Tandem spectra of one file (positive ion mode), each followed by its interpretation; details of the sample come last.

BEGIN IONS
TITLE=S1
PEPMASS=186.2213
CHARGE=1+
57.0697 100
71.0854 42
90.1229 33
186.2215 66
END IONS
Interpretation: The ion is C12H28N+. Likely class: Organonitrogen compounds. It comes off at 10.6 min. CE 35.
Assigned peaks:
  m/z 57.0697 C4H9+
  m/z 71.0854 C5H11+
  m/z 186.2215 C12H28N+ precursor

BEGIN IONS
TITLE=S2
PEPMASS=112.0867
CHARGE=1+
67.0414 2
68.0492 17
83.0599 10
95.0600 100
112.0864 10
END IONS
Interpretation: Histamine, NCCc1c[nH]cn1; C5H9N3, [M+H]+. No standard was run. Likely class: Organonitrogen compounds. It comes off at 10.8 min. CE 35.
Assigned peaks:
  m/z 68.0492 C4H6N+ (CH4N2 lost)
  m/z 83.0599 C4H7N2+ (CH3N lost)
  m/z 95.0600 C5H7N2+ (NH3 lost)
  m/z 112.0864 C5H10N3+ precursor
Chance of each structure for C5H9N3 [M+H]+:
  Histamine, NCCc1c[nH]cn1: 97%
  other: 3%

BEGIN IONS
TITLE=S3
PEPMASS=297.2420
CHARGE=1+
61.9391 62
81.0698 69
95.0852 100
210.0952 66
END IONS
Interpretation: The ion is C18H33O3+. It comes off at 10.8 min. CE 35.
Assigned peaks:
  m/z 81.0698 C6H9+
  m/z 95.0852 C7H11+

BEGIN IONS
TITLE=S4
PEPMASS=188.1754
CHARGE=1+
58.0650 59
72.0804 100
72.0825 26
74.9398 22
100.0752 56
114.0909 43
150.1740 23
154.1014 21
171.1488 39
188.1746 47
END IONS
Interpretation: Likely formula C9H21N3O ([M+H]+, ion C9H22N3O+). Likely class: Carboximidic acids and derivatives. It comes off at 10.8 min. CE 35.
Assigned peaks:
  m/z 58.0650 C3H8N+
  m/z 72.0804 C4H10N+
  m/z 100.0752 C5H10NO+ (C4H12N2 lost)
  m/z 114.0909 C6H12NO+ (C3H10N2 lost)
  m/z 171.1488 C9H19N2O+ (NH3 lost)
  m/z 188.1746 C9H22N3O+ precursor

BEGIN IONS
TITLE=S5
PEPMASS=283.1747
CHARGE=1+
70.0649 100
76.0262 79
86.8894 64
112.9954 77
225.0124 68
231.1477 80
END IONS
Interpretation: Unassigned. It comes off at 10.8 min. CE 35.

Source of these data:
Mass spectrometer: Obitrap ID-X Tribrid
Run details: run type: pooled QC; method: HILIC, positive ESI, metabolomics; material: Bone
Data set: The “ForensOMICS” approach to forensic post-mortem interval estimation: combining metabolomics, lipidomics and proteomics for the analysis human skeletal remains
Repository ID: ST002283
